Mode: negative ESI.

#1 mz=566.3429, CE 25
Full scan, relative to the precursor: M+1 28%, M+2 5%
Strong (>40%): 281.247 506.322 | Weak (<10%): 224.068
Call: Ion C27H53NO9P-, likely [M+HCOO]- of C26H52NO7P; structure open. Likely class: Glycerophospholipids. Eluted at 131 s.
Peak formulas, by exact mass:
- m/z 224.068 C7H15NO5P-
- m/z 281.247 C18H33O2-
- m/z 506.322 C25H49NO7P- (loss of C2H4O2)

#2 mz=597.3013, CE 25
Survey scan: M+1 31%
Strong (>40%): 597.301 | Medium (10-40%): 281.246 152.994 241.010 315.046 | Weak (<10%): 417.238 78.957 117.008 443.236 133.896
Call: Lipid: LPI 18:1 (C27H51O12P, [M-H]-). Eluted at 104 s.
Peak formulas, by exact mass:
- m/z 152.994 C3H6O5P-
- m/z 241.010 C6H10O8P-
- m/z 281.246 C18H33O2-
- m/z 315.046 C9H16O10P-
- m/z 417.238 C21H38O6P- (loss of C6H12O6)
- m/z 597.301 C27H50O12P- precursor

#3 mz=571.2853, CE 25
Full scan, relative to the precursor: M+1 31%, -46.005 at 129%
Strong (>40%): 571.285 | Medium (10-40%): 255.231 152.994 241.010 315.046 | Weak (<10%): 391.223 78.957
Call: LPI 16:0, C25H49O12P, [M-H]-; lysophosphatidylinositol by its class-specific fragments. The spectrum gives chain length, not branching or attachment site. Eluted at 100 s.
Peak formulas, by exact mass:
- m/z 152.994 C3H6O5P-
- m/z 241.010 C6H10O8P-
- m/z 255.231 C16H31O2-
- m/z 315.046 C9H16O10P-
- m/z 391.223 C19H36O6P- (loss of C6H12O6)
- m/z 571.285 C25H48O12P- precursor

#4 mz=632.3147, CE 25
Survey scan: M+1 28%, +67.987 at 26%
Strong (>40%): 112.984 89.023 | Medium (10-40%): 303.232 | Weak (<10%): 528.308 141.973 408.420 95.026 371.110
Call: Ion formula C28H52NNaO11P-; adduct and structure open. This ion alone may not settle the call. Eluted at 99 s.
Peak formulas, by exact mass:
- m/z 112.984 C2H2NaO4-
- m/z 371.110 C13H24O10P-

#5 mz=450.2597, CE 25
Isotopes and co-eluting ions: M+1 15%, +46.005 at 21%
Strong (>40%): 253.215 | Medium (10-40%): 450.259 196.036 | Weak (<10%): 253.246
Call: lysophosphatidylethanolamine; LPE 16:1; C21H42NO7P; [M-H]-. Eluted at 103 s.
Peak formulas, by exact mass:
- m/z 196.036 C5H11NO5P-
- m/z 253.215 C16H29O2- (loss of C5H12NO5P)
- m/z 450.259 C21H41NO7P- precursor

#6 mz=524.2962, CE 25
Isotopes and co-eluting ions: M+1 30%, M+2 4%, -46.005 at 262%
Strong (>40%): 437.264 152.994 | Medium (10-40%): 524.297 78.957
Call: Ion formula C24H47NO9P-; adduct and structure open. Likely class: Glycerophospholipids. Eluted at 145 s.
Peak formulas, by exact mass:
- m/z 152.994 C3H6O5P-
- m/z 437.264 C21H42O7P- (loss of C3H5NO2)
- m/z 524.297 C24H47NO9P- precursor

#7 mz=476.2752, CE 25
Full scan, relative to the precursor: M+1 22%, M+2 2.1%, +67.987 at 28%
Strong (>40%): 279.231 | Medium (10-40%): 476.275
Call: Ion C23H43NO7P-, likely [M-H]- of C23H44NO7P; structure open. Likely class: Glycerophospholipids. Eluted at 104 s.
Peak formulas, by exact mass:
- m/z 279.231 C18H31O2- (loss of C5H12NO5P)
- m/z 476.275 C23H43NO7P- precursor

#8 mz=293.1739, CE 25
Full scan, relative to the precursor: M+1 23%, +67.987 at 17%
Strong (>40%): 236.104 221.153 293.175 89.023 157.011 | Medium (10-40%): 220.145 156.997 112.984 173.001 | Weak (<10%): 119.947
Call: Ion C17H25O4-, likely [M-H]- of C17H26O4; structure open. Eluted at 134 s.
Peak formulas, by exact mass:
- m/z 89.023 C3H5O3-
- m/z 220.145 C14H20O2-•
- m/z 221.153 C14H21O2- (loss of C3H4O2)
- m/z 236.104 C13H16O4-•
- m/z 293.175 C17H25O4- precursor

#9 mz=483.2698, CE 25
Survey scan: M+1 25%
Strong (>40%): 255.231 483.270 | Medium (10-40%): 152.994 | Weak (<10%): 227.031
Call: LPG 16:0, C22H45O9P, [M-H]-; lysophosphatidylglycerol by its class-specific fragments. Eluted at 104 s.
Peak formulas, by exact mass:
- m/z 152.994 C3H6O5P-
- m/z 227.031 C6H12O7P-
- m/z 255.231 C16H31O2-
- m/z 483.270 C22H44O9P- precursor

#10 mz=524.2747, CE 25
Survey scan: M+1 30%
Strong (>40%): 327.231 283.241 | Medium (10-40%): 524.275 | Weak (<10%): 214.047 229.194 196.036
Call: Level 3: LPE 22:6 | C27H44NO7P | [M-H]-. Eluted at 94 s.
Peak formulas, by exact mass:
- m/z 196.036 C5H11NO5P-
- m/z 214.047 C5H13NO6P-
- m/z 229.194 C17H25-
- m/z 283.241 C21H31-
- m/z 327.231 C22H31O2- (loss of C5H12NO5P)
- m/z 524.275 C27H43NO7P- precursor

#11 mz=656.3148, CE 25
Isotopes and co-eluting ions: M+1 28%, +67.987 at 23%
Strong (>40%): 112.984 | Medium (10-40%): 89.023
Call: Ion formula C30H52NNaO11P-; adduct and structure open. This ion alone may not settle the call. Eluted at 96 s.
Peak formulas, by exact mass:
- m/z 112.984 C2H2NaO4-

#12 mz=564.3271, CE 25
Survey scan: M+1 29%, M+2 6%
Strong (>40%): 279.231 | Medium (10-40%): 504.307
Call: Ion C27H51NO9P-, likely [M+HCOO]- of C26H50NO7P; structure open. Likely class: Glycerophospholipids. Eluted at 98 s.
Peak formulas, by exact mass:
- m/z 279.231 C18H31O2-
- m/z 504.307 C25H47NO7P- (loss of C2H4O2)

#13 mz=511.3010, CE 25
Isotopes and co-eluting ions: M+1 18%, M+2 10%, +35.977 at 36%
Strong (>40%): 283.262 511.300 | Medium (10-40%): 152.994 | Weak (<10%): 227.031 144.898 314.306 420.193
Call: Fragments are those of a lysophosphatidylglycerol. Mass fits LPG 18:0, C24H49O9P, as [M-H]-. Eluted at 145 s.
Peak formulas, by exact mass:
- m/z 152.994 C3H6O5P-
- m/z 227.031 C6H12O7P-
- m/z 283.262 C18H35O2-
- m/z 511.300 C24H48O9P- precursor

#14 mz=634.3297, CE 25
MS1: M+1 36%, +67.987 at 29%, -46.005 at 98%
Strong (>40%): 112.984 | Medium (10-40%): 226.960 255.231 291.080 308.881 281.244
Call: Ion formula C28H54NNaO11P-; adduct and structure open. This ion alone may not settle the call. Eluted at 125 s.
Peak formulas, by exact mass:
- m/z 112.984 C2H2NaO4-
- m/z 255.231 C16H31O2-
- m/z 281.244 C16H34NaO2-

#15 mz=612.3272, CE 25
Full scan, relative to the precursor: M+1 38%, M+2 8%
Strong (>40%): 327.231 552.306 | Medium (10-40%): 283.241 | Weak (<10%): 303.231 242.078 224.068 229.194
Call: LPC 22:6, C30H50NO7P, [M+HCOO]-; lysophosphatidylcholine by its class-specific fragments. The chain is known only by its carbons and double bonds. Eluted at 98 s.
Peak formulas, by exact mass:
- m/z 224.068 C7H15NO5P-
- m/z 229.194 C17H25-
- m/z 242.078 C7H17NO6P-
- m/z 283.241 C21H31-
- m/z 303.231 C20H31O2-
- m/z 327.231 C22H31O2-
- m/z 552.306 C29H47NO7P- (loss of C2H4O2)

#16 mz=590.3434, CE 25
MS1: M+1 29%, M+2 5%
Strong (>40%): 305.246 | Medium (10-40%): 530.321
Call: lysophosphatidylcholine; LPC 20:3; C28H52NO7P; [M+HCOO]-. Eluted at 108 s.
Peak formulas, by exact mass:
- m/z 305.246 C20H33O2-
- m/z 530.321 C27H49NO7P- (loss of C2H4O2)

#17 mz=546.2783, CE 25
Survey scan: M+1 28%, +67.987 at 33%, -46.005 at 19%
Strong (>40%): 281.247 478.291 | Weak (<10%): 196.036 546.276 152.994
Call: Ion formula C24H46NNaO9P-; adduct and structure open. Likely class: Glycerophospholipids. This ion alone may not settle the call. Eluted at 136 s.
Peak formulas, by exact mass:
- m/z 281.247 C18H33O2-
- m/z 478.291 C23H45NO7P- (loss of CHNaO2)
- m/z 546.276 C24H46NNaO9P- precursor

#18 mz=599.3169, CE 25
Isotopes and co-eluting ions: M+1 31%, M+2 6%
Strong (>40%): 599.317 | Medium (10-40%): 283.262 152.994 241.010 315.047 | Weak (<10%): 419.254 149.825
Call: [M-H]- of LPI 18:0, C27H53O12P (rule-based lipid annotation). Eluted at 136 s.
Peak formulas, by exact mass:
- m/z 152.994 C3H6O5P-
- m/z 241.010 C6H10O8P-
- m/z 283.262 C18H35O2-
- m/z 315.047 C9H16O10P-
- m/z 419.254 C21H40O6P- (loss of C6H12O6)
- m/z 599.317 C27H52O12P- precursor

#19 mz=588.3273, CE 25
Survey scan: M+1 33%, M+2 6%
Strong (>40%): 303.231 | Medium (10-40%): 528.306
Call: lysophosphatidylcholine; LPC 20:4; C28H50NO7P; [M+HCOO]-. Eluted at 95 s.
Peak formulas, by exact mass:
- m/z 303.231 C20H31O2-
- m/z 528.306 C27H47NO7P- (loss of C2H4O2)

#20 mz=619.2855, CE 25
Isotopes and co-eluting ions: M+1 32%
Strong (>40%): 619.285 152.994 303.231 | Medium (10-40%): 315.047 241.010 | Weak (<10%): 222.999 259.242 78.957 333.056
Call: LPI 20:4, C29H49O12P, [M-H]-; lysophosphatidylinositol by its class-specific fragments. Eluted at 86 s.
Peak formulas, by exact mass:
- m/z 152.994 C3H6O5P-
- m/z 222.999 C6H8O7P-
- m/z 241.010 C6H10O8P-
- m/z 259.242 C19H31-
- m/z 303.231 C20H31O2-
- m/z 315.047 C9H16O10P-
- m/z 333.056 C9H18O11P-
- m/z 619.285 C29H48O12P- precursor

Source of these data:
Sample origin: Mus musculus
Mass spectrometer: Thermo Q Exactive Plus Orbitrap
This injection: treatment: high-fat diet; genotype: LBP overexpression knock-in (LBP KI/KI); time: 16 weeks; material: liver; method: negative mode, reversed phase C18; chromatography: Reversed phase; ACQUITY UPLC CSH C18 (100 x 2.1mm,1.7um)
Study: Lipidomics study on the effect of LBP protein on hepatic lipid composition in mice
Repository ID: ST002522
